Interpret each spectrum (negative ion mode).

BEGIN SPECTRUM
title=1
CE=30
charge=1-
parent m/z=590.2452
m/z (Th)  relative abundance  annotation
112.937  2  HO3S2-
432.310  5  C26H42NO4- (loss of CH2O5S2)
458.289  1
464.283  11  C26H42NO4S- (loss of CH2O5S)
476.300  1  C27H42NO6- (loss of H2O3S2)
490.264  1
508.272  1  C27H42NO6S- (loss of H2O3S)
510.290  8  C27H44NO6S- (loss of SO3)
526.283  3  C27H44NO7S- (loss of O2S)
590.244  100  C27H44NO9S2- (precursor)
END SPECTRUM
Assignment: Ion C27H44NO9S2-, likely [M-H]- of C27H45NO9S2; structure open. Estimated probability 0.93. Eluted at 264 s.
Ranked candidates for C27H45NO9S2 [M-H]-: 9% CC(CCC(=O)O)C1CCC2C3C(O)CC4CC(NC(CSS(=O)(=O)O)C(=O)O)CCC4(C)C3CC(O)C12C (in silico); 4% CC(CCC(=O)NC(CSS(=O)(=O)O)C(=O)O)C1CCC2C3C(O)CC4CC(O)CCC4(C)C3CC(O)C12C (in silico); 87% something else

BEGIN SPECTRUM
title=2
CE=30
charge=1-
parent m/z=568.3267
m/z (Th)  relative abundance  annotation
180.066  9  C9H10NO3-
462.285  1  C26H40NO6- (loss of C7H6O)
524.337  3  C32H46NO5- (loss of CO2)
532.145  1
568.325  100  C33H46NO7- (precursor)
END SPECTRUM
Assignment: Ion C33H46NO7-, likely [M-H]- of C33H47NO7; structure open. Estimated probability 0.99. Eluted at 267 s.
Ranked candidates for C33H47NO7 [M-H]-: 10% CC(CCC(=O)NC(Cc1ccc(O)cc1)C(=O)O)C1CCC2C3C(O)CC4CC(O)CCC4(C)C3CC(=O)C12C (in silico); 5% CC(CCC(=O)NC(Cc1ccc(O)cc1)C(=O)O)C1CCC2C3C(=O)C(O)C4CC(O)CCC4(C)C3CCC12C (in silico); 85% something else

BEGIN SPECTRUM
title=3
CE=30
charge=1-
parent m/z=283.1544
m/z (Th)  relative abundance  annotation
57.034  6  C3H5O-
59.014  45  C2H3O2-
179.144  5  C12H19O- (loss of C3H4O4)
221.154  18  C14H21O2- (loss of CH2O3)
223.133  100  C13H19O3- (loss of C2H4O2)
224.137  2
239.165  6  C14H23O3- (loss of CO2)
265.144  5  C15H21O4- (loss of H2O)
283.154  47  C15H23O5- (precursor)
END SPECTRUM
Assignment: Ion formula C15H23O5-; adduct and structure open. Estimated probability 1.00. Eluted at 263 s.

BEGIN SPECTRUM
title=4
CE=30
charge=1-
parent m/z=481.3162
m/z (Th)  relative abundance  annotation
59.014  2  C2H3O2-
71.014  10  C3H3O2-
75.009  1  C2H3O3-
80.965  1
85.029  1  C4H5O2-
89.024  18  C3H5O3-
95.014  1
99.009  1
103.004  1  C3H3O4-
113.024  7  C5H5O3-
120.012  1
129.019  1
175.024  2  C6H7O6-
297.120  1
305.176  6  C18H25O4- (loss of C9H20O3)
314.164  1
389.303  2
391.284  4  C24H39O4- (loss of C3H6O3)
394.118  2
399.218  3
401.190  1
401.304  1  C26H41O3- (loss of CH4O4)
419.209  1
419.315  1
433.295  2  C26H41O5- (loss of CH4O2)
451.305  5  C26H43O6- (loss of CH2O)
463.305  3  C27H43O6- (loss of H2O)
481.317  100  C27H45O7- (precursor)
END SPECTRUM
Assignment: Ion C27H45O7-, likely [M-H]- of C27H46O7; structure open. Estimated probability 0.91. Eluted at 271 s.

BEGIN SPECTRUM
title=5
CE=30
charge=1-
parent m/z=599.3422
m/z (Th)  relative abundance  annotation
116.928  3
117.928  1
164.895  2
391.284  6  C24H39O4-
496.271  2
497.275  3
531.299  2
553.337  100  C30H49O9- (loss of CH2O2)
553.422  1
554.340  6
563.190  1
581.206  4
END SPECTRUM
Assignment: Ion formula C31H51O11-; adduct and structure open. Estimated probability 0.97. Eluted at 264 s.

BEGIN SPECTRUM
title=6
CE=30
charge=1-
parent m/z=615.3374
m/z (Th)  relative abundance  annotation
101.024  2
407.279  34  C24H39O5-
408.282  1
569.331  100  C30H49O10- (loss of CH2O2)
570.334  5
END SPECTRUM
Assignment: Ion formula C31H51O12-; adduct and structure open. Estimated probability 1.00. Eluted at 253 s.

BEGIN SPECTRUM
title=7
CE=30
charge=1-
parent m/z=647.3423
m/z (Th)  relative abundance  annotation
71.014  2
75.008  1
85.029  6  C4H5O2-
95.014  2
99.009  2
103.003  2
113.024  25  C5H5O3-
175.024  12  C6H7O6-
471.310  100  C29H43O5- (loss of C6H8O6)
472.314  6
647.338  4  C35H51O11- (precursor)
END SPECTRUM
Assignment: Ion C35H51O11-, likely [M-H]- of C35H52O11; structure open. Estimated probability 0.91. Eluted at 265 s.

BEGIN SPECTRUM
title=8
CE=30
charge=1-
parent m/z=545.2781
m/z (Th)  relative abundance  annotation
96.960  1  HO4S-
465.319  1
545.276  100  C27H45O9S- (precursor)
END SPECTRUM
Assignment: Ion formula C27H45O9S-; adduct and structure open. Class: Steroids and steroid derivatives. Estimated probability 0.98. Eluted at 268 s.

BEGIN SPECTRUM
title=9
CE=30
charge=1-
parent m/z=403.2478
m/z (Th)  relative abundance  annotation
341.247  2  C23H33O2- (loss of CH2O3)
359.216  1
385.237  3  C24H33O4- (loss of H2O)
403.247  100  C24H35O5- (precursor)
END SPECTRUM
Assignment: Ion C24H35O5-, likely [M-H]- of C24H36O5; structure open. Estimated probability 0.99. Eluted at 273 s.
Ranked candidates for C24H36O5 [M-H]-: 10% 7alpha,12alpha-dihydroxy-3-oxochol-4-en-24-oate, CC(CCC(=O)O)C1CCC2C3C(O)CC4=CC(=O)CCC4(C)C3CC(O)C12C; 10% C=C1C(=CC=C2CCCC3(C)C2CCC3C(C)CC(O)C(=O)O)CC(O)CC1O; 8% 3alpha,11-Dihydroxy-12-oxo-5beta-chol-9(11)-en-24-oic Acid, CC(CCC(=O)O)C1CCC2C3CCC4CC(O)CCC4(C)C3=C(O)C(=O)C12C; 7% CC(CCC(=O)O)C1CC(=O)C2=C3CCC4CC(O)CCC4(C)C3CC(O)C21C; 5% 3alpha-Hydroxy-1,7-dioxo-5beta-cholan-24-oic Acid, CC(CCC(=O)O)C1CCC2C3C(=O)CC4CC(O)CC(=O)C4(C)C3CCC12C; 60% something else

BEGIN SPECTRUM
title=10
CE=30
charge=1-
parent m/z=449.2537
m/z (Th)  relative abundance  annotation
74.025  13
385.237  1
403.248  100  C24H35O5- (loss of CH2O2)
404.251  3
END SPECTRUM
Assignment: Ion formula C25H37O7-; adduct and structure open. Estimated probability 0.98. Eluted at 273 s.

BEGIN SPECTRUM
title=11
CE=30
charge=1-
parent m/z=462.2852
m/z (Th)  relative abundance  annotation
74.025  4  C2H4NO2-
418.296  1  C25H40NO4- (loss of CO2)
462.284  100  C26H40NO6- (precursor)
END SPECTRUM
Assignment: Ion C26H40NO6-, likely [M-H]- of C26H41NO6; structure open. Estimated probability 0.98. Eluted at 259 s.

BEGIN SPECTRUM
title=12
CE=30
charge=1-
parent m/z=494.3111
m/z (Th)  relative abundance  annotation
54.919  4
54.921  1
54.925  5
74.025  1  C2H4NO2-
104.035  4  C3H6NO3-
297.117  1
407.278  1
432.311  5  C26H42NO4- (loss of CH2O3)
464.301  26  C26H42NO6- (loss of CH2O)
465.306  1
476.302  1  C27H42NO6- (loss of H2O)
494.310  100  C27H44NO7- (precursor)
END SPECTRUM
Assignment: Ser-CA, CC(CCC(=O)NC(CO)C(=O)O)C1CCC2C3C(O)CC4CC(O)CCC4(C)C3CC(O)C12C or a close isomer (C27H45NO7, [M-H]-). Estimated probability 0.90. Eluted at 264 s.

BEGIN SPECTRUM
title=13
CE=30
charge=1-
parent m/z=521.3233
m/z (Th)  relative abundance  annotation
57.926  4
87.009  2  C3H3O3-
96.009  15  C4H2NO2-
114.019  3  C4H4NO3-
131.046  5  C4H7N2O3-
175.024  1  C6H7O6-
289.121  1
297.117  1
388.283  1
406.295  6  C24H40NO4- (loss of C4H5NO3)
477.322  1
503.311  11  C28H43N2O6- (loss of H2O)
504.316  1
521.321  100  C28H45N2O7- (precursor)
END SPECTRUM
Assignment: Ion formula C28H45N2O7-; adduct and structure open. Estimated probability 1.00. Eluted at 259 s.

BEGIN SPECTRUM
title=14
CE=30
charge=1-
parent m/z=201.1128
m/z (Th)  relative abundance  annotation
79.957  5
81.953  1
97.066  1
121.029  2
123.081  1
139.113  68  C9H15O- (loss of CH2O3)
157.123  4  C9H17O2- (loss of CO2)
160.018  1
161.018  1
164.835  1
183.103  2
201.113  100  C10H17O4- (precursor)
END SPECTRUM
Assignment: Ion C10H17O4-, likely [M-H]- of C10H18O4; structure open. Estimated probability 0.99. Eluted at 251 s.

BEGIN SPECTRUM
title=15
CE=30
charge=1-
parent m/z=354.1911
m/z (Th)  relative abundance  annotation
74.025  15  C2H4NO2-
86.025  4  C3H4NO2-
104.035  8  C3H6NO3-
121.065  2
124.008  1
137.097  1
205.159  25  C14H21O- (loss of C4H7NO5)
223.170  3
248.200  2
249.149  22  C15H21O3- (loss of C3H7NO3)
262.181  7  C16H24NO2- (loss of C2H4O4)
267.160  11  C15H23O4- (loss of C3H5NO2)
274.181  2
280.191  4
292.191  19  C17H26NO3- (loss of CH2O3)
306.171  8  C17H24NO4- (loss of CH4O2)
310.203  2
324.181  100  C17H26NO5- (loss of CH2O)
324.217  2
325.184  2
336.181  9  C18H26NO5- (loss of H2O)
354.191  88  C18H28NO6- (precursor)
END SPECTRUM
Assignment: Ion C18H28NO6-, likely [M-H]- of C18H29NO6; structure open. Estimated probability 0.82. Eluted at 263 s.

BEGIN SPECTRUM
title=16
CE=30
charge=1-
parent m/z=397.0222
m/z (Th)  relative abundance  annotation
79.957  2
80.965  2
96.960  1
123.045  2
139.040  5  C7H7O3-
149.024  6  C8H5O3-
165.019  7  C8H5O4-
167.034  8  C8H7O4-
177.019  4
178.999  1
193.014  38  C9H5O5-
194.021  4
195.030  33  C9H7O5-
230.996  8  C8H7O6S- (loss of C8H6O4)
273.078  2
289.071  100  C15H13O6- (loss of CO4S)
290.074  1
299.056  48  C16H11O6- (loss of H2O4S)
315.047  1
317.066  55  C16H13O7- (loss of SO3)
397.022  59  C16H13O10S- (precursor)
END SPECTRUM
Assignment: Ion C16H13O10S-, likely [M-H]- of C16H14O10S; structure open. Estimated probability 1.00. Eluted at 255 s.

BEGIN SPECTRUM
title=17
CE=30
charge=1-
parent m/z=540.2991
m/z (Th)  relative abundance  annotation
386.270  1
404.279  100  C24H38NO4- (loss of C4H8O3S)
405.284  3
430.295  6  C26H40NO4- (loss of C2H6O3S)
494.293  42  C27H44NO5S- (loss of CH2O2)
495.296  1
540.301  13  C28H46NO7S- (precursor)
END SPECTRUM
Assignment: Ion formula C28H46NO7S-; adduct and structure open. Class: Steroids and steroid derivatives. Estimated probability 0.96. Eluted at 252 s.

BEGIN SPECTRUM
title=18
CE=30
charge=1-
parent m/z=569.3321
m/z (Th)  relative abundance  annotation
71.014  1
73.029  1
85.029  1
101.024  4  C4H5O3-
113.024  1
124.007  1
161.045  1
407.279  64  C24H39O5- (loss of C6H10O5)
408.283  3
569.332  100  C30H49O10- (precursor)
END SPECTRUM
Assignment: Ion C30H49O10-, likely [M-H]- of C30H50O10; structure open. Class: Steroids and steroid derivatives. Estimated probability 0.94. Eluted at 252 s.

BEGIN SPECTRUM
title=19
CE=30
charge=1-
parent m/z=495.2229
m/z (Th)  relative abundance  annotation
54.918  7
54.924  16
55.030  15
55.036  10
59.014  14  C2H3O2-
71.014  7  C3H3O2-
73.029  37  C3H5O2-
74.025  9
75.009  14  C2H3O3-
85.029  22  C4H5O2-
87.009  7  C3H3O3-
95.014  7  C5H3O2-
99.009  11  C4H3O3-
103.003  8  C3H3O4-
104.035  20
113.024  99  C5H5O3-
117.019  8  C4H5O4-
129.019  6  C5H5O4-
175.024  33  C6H7O6-
318.183  11  C19H26O4-•
319.191  100  C19H27O4- (loss of C6H8O6)
385.275  7
432.310  16
433.228  13
433.319  10
464.301  85
465.305  57
477.219  8
END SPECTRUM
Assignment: Ion formula C25H35O10-; adduct and structure open. Estimated probability 1.00. Eluted at 265 s.

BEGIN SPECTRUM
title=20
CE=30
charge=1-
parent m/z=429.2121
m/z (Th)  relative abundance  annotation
59.014  6  C2H3O2-
71.014  8  C3H3O2-
72.993  2  C2HO3-
75.009  15  C2H3O3-
85.029  14  C4H5O2-
87.009  6  C3H3O3-
89.024  2
95.014  2  C5H3O2-
99.009  4  C4H3O3-
103.004  3  C3H3O4-
111.009  3  C5H3O3-
113.024  34  C5H5O3-
115.003  3  C4H3O4-
116.011  1
117.019  2  C4H5O4-
129.019  4  C5H5O4-
139.004  2
157.014  9  C6H5O5-
175.024  9  C6H7O6-
193.036  1
235.169  2  C15H23O2- (loss of C6H10O7)
253.180  40  C15H25O3- (loss of C6H8O6)
295.191  1
311.185  3  C17H27O5- (loss of C4H6O4)
367.212  12  C20H31O6- (loss of CH2O3)
385.223  2  C20H33O7- (loss of CO2)
411.201  6  C21H31O8- (loss of H2O)
429.211  100  C21H33O9- (precursor)
END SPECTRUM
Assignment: Ion formula C21H33O9-; adduct and structure open. Estimated probability 1.00. Eluted at 262 s.

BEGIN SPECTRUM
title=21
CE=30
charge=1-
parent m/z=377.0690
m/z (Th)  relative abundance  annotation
253.122  1
297.112  73  C18H17O4- (loss of SO3)
298.115  1
377.069  100  C18H17O7S- (precursor)
END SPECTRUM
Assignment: Ion C18H17O7S-, likely [M-H]- of C18H18O7S; structure open. Estimated probability 0.96. Eluted at 251 s.

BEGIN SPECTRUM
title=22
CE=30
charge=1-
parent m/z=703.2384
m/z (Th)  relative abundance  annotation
92.027  4
93.034  12  C6H5O-
136.016  12  C7H4O3-•
137.024  100  C7H5O3-
138.028  2
150.032  6
151.040  12  C8H7O3-
165.055  34  C9H9O3-
180.043  2
181.050  4
195.066  13  C10H11O4-
297.115  6
337.107  2
338.116  4
339.080  4
339.125  2
353.102  4  C20H17O6-
354.109  15  C20H18O6-•
355.117  2
368.126  5
369.133  33  C21H21O6-
370.137  2
503.168  4
527.266  2
535.194  2
549.178  2
561.176  7  C31H29O10- (loss of C7H10O3)
655.217  23  C37H35O11- (loss of CH4O2)
END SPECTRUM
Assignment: Best formula C38H40O13 as [M-H]-; not identified further. Eluted at 271 s.

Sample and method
Sample origin: Mus musculus
MS platform: Thermo Orbitrap Exploris 120
Sample: dose: 0 mg/kg; strain: C57BL/6J; time: 8 weeks; extract: 80% methanol-water; treatment: saline control (gavage); material: ileal contents
Study: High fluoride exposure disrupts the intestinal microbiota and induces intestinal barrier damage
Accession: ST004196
